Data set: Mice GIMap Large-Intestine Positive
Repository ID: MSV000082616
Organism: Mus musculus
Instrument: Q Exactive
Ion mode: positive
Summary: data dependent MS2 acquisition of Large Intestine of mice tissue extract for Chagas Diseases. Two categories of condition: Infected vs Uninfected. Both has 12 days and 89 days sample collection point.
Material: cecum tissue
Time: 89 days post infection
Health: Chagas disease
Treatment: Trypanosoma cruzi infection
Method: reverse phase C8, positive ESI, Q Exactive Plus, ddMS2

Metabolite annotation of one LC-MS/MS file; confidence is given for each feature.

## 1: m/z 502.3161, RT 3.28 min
57.0702:143[C4H9+] 67.0544:164[C5H7+] 79.0543:158[C6H7+] 81.0700:180[C6H9+] 91.0543:313[C7H7+] 133.1012:999[C10H13+] 149.0962:325[C10H13O+] 171.1019:160[C9H15O3+] 189.1124:146[C9H17O4+] 361.2735:263[C23H37O3+ (loss of C6H7NO3)]
Assignment: Ion formula C29H44NO6+; adduct and structure open.

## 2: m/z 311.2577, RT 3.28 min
55.0546:220[C4H7+] 67.0544:429[C5H7+] 71.0856:689[C5H11+] 81.0699:551[C6H9+] 95.0855:453[C7H11+] 99.0805:316[C6H11O+] 109.1012:229[C8H13+] 147.1168:368[C11H15+ (loss of C8H20O3)] 261.2215:288[C18H29O+ (loss of CH6O2)] 279.2319:999[C18H31O2+ (loss of CH4O)]
Assignment: Ion formula C19H35O3+; adduct and structure open. Class: Fatty Acyls.

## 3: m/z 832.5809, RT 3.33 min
67.0544:160[C5H7+] 71.0730:211 81.0699:141[C6H9+] 86.0964:999[C5H12N+] 91.0542:204[C7H7+] 124.9998:155 146.9818:698[C2H5NaO4P+] 184.0734:580 649.5158:520 773.5071:158[C43H75NaO8P+ (loss of C3H9N)]
Assignment: Tentative composition C46H84NNaO8P+. Class: Glycerophospholipids.

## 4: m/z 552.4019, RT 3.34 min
57.0702:82[C4H9+] 60.0811:155[C3H10N+] 86.0965:472[C5H12N+] 98.9842:63[H4O4P+] 104.1070:999[C5H14NO+] 124.9999:297[C2H6O4P+] 184.0735:926[C5H15NO4P+] 411.3830:141[C26H51O3+ (loss of C2H8NO4P)] 534.3898:76[C28H57NO6P+ (loss of H2O)] 552.4011:265[precursor]
Assignment: Ion formula C28H59NO7P+; adduct and structure open. Class: Glycerophospholipids.

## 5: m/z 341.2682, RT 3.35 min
55.0546:297[C4H7+] 57.0702:999[C4H9+] 67.0544:447[C5H7+] 69.0700:364[C5H9+] 71.0856:562[C5H11+] 81.0699:602[C6H9+] 93.0699:299[C7H9+] 95.0855:590[C7H11+] 121.1011:362[C9H13+] 277.2162:712
Assignment: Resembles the [M+H-H2O]+ spectrum of MG 18:1 (m/z 339.2894); the precursor differs by +O -CH2. 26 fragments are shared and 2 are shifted. Ion formula C20H37O4+. The formula is firmer than the structure.

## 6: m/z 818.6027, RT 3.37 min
57.0702:27 60.0810:58[C3H10N+] 69.0700:24 71.0730:53 86.0964:381[C5H12N+] 98.9841:42[H4O4P+] 124.9998:217[C2H6O4P+] 146.9817:47 184.0733:999[C5H15NO4P+] 759.5244:23
Assignment: Likely formula C48H84NO7P ([M+H]+, ion C48H85NO7P+). Class: Glycerophospholipids.

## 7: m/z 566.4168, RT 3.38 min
57.0702:303[C4H9+] 62.0603:254[C2H8NO+] 71.0856:201[C5H11+] 85.1011:114[C6H13+] 86.0964:287[C5H12N+] 104.1070:760[C5H14NO+] 124.9999:153[C2H6O4P+] 184.0734:363[C5H15NO4P+] 394.4042:120[C26H52NO+ (loss of C3H9O6P)] 425.3988:999[C27H53O3+ (loss of C2H8NO4P)]
Assignment: Ion formula C29H61NO7P+; adduct and structure open. Class: Glycerophospholipids.

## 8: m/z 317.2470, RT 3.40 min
67.0544:267[C5H7+] 81.0699:325[C6H9+] 91.0542:311[C7H7+] 93.0699:239[C7H9+] 95.0856:231[C7H11+] 105.0699:251[C8H9+] 119.0856:251[C9H11+ (loss of C12H22O2)] 121.1011:199[C9H13+ (loss of C12H20O2)] 133.1012:217[C10H13+ (loss of C11H20O2)] 317.2473:999[precursor]
Assignment: Ion formula C21H33O2+; adduct and structure open.

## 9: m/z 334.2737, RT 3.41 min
67.0543:49[C5H7+] 81.0699:57[C6H9+] 94.0651:103[C6H8N+] 95.0855:52[C7H11+] 108.0807:83[C7H10N+] 120.0807:55[C8H10N+] 136.1121:275[C9H14N+ (loss of C12H22O2)] 264.1956:44[C16H26NO2+ (loss of C5H10)] 302.2475:50[C20H32NO+ (loss of CH4O)] 334.2739:999[precursor]
Assignment: Ion formula C21H36NO2+; adduct and structure open.

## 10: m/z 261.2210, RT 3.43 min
67.0544:219[C5H7+ (loss of C13H22O)] 79.0543:234[C6H7+ (loss of C12H22O)] 81.0699:284[C6H9+ (loss of C12H20O)] 86.0964:196 93.0699:307[C7H9+ (loss of C11H20O)] 95.0855:236[C7H11+ (loss of C11H18O)] 107.0855:237[C8H11+ (loss of C10H18O)] 121.1012:244[C9H13+ (loss of C9H16O)] 243.2108:549[C18H27+ (loss of H2O)] 261.2213:999[precursor]
Assignment: [M+H-H2O]+ of FA 18:3, C18H30O2; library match, given at the level the spectrum supports. Compound class: fatty acid.

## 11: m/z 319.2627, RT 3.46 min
67.0543:331[C5H7+] 79.0542:267[C6H7+] 81.0698:392[C6H9+] 91.0541:239[C7H7+] 93.0698:454[C7H9+] 95.0854:303[C7H11+] 107.0854:247[C8H11+] 119.0855:240[C9H11+] 121.1011:364[C9H13+ (loss of C12H22O2)] 319.2628:999[precursor]
Assignment: Ion formula C21H35O2+; adduct and structure open.

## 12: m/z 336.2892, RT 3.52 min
55.0546:419[C4H7+] 67.0544:389[C5H7+] 69.0700:533[C5H9+] 81.0699:563[C6H9+] 83.0855:349[C6H11+] 93.0699:222[C7H9+] 95.0855:503[C7H11+] 97.1012:226[C7H13+] 109.1012:278[C8H13+] 336.2900:999[precursor]
Assignment: Ion formula C21H38NO2+; adduct and structure open.

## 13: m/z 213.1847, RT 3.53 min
55.0546:710[C4H7+ (loss of C9H18O2)] 69.0700:589[C5H9+ (loss of C8H16O2)] 81.0700:523[C6H9+ (loss of C7H16O2)] 83.0855:725[C6H11+ (loss of C7H14O2)] 93.0699:386[C7H9+ (loss of C6H16O2)] 95.0855:359[C7H11+ (loss of C6H14O2)] 97.1012:463[C7H13+ (loss of C6H12O2)] 107.0856:501[C8H11+ (loss of C5H14O2)] 163.1481:999[C12H19+ (loss of CH6O2)] 181.1587:540[C12H21O+ (loss of CH4O)]
Assignment: Ion formula C13H25O2+; adduct and structure open.
Ranked candidates for C13H26O3 [M+H-H2O]+: methyl 5-hydroxydodecanoate, CCCCCCCC(O)CCCC(=O)OC: 0.07; methyl 10-hydroxydodecanoate, CCC(O)CCCCCCCCC(=O)OC: 0.05; methyl 4-hydroxydodecanoate, CCCCCCCCC(O)CCC(=O)OC: 0.03; none of these: 0.85

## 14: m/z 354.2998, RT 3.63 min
55.0546:166[C4H7+] 60.0446:285[C2H6NO+] 67.0544:185[C5H7+] 69.0700:194[C5H9+] 81.0699:216[C6H9+] 95.0855:243[C7H11+] 184.0737:161 280.2638:207[C18H34NO+ (loss of C3H6O2)] 312.2896:290[C19H38NO2+ (loss of C2H2O)] 354.3002:999[precursor]
Assignment: Formula only (level 4): ion C21H40NO3+; adduct uncertain.

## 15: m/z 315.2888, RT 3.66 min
55.0546:557[C4H7+] 57.0702:606[C4H9+] 69.0700:999[C5H9+] 81.0699:728[C6H9+] 83.0855:595[C6H11+] 95.0855:671[C7H11+] 97.1012:605[C7H13+] 105.0698:694[C8H9+] 247.2422:837[C18H31+ (loss of CH8O3)] 265.2524:804[C18H33O+ (loss of CH6O2)]
Assignment: Likely formula C19H38O3 ([M+H]+, ion C19H39O3+).
Ranked candidates for C19H38O3 [M+H]+: methyl (9R)-9-hydroxyoctadecanoate, CCCCCCCCCC(O)CCCCCCCC(=O)OC: 0.05; methyl 11-hydroxyoctadecanoate, CCCCCCCC(O)CCCCCCCCCC(=O)OC: 0.04; methyl 10-hydroxyoctadecanoate, CCCCCCCCC(O)CCCCCCCCC(=O)OC: 0.04; methyl 8-hydroxyoctadecanoate, CCCCCCCCCCC(O)CCCCCCC(=O)OC: 0.04; none of these: 0.83

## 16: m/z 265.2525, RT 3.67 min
55.0546:431[C4H7+] 67.0544:370[C5H7+ (loss of C13H26O)] 69.0700:623[C5H9+ (loss of C13H24O)] 81.0699:515[C6H9+ (loss of C12H24O)] 83.0855:380[C6H11+ (loss of C12H22O)] 95.0855:494[C7H11+ (loss of C11H22O)] 121.1012:340[C9H13+ (loss of C9H20O)] 135.1168:308[C10H15+ (loss of C8H18O)] 247.2421:496[C18H31+ (loss of H2O)] 265.2520:999[precursor]
Assignment: Ion formula C18H33O+; adduct and structure open. Class: Fatty Acyls.

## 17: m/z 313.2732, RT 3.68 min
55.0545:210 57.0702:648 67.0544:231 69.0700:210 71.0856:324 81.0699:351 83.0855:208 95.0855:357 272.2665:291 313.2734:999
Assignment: No confident match or formula.

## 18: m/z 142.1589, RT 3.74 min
55.0546:524[C4H7+ (loss of C5H13N)] 57.0700:169[C4H9+ (loss of C5H11N)] 69.0700:620[C5H9+ (loss of C4H11N)] 70.0652:634[C4H8N+ (loss of C5H12)] 83.0856:416[C6H11+ (loss of C3H9N)] 86.0599:179 96.0808:307 100.0869:151 114.0915:133 142.1591:999[precursor]
Assignment: Ion formula C9H20N+; adduct and structure open.

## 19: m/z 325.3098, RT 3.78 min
55.0546:696[C4H7+] 57.0702:674[C4H9+] 69.0700:999[C5H9+] 81.0699:719[C6H9+] 83.0855:558[C6H11+] 95.0856:647[C7H11+] 97.1012:566[C7H13+] 135.1167:501[C10H15+ (loss of C11H26O2)] 275.2735:693[C20H35+ (loss of CH6O2)] 293.2838:544[C20H37O+ (loss of CH4O)]
Assignment: Ion formula C21H41O2+; adduct and structure open.

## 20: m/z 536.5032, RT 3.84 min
56.0498:127[C3H6N+] 67.0544:91[C5H7+] 81.0699:116[C6H9+] 82.0651:298[C5H8N+] 95.0855:82[C7H11+] 252.2686:120[C17H34N+] 262.2530:999[C18H32N+] 264.2684:628[C18H34N+] 280.2641:107[C18H34NO+] 518.4930:176[C34H64NO2+ (loss of H2O)]
Assignment: ceramide; Cer 34:2;O2; C34H65NO3; [M+H]+.
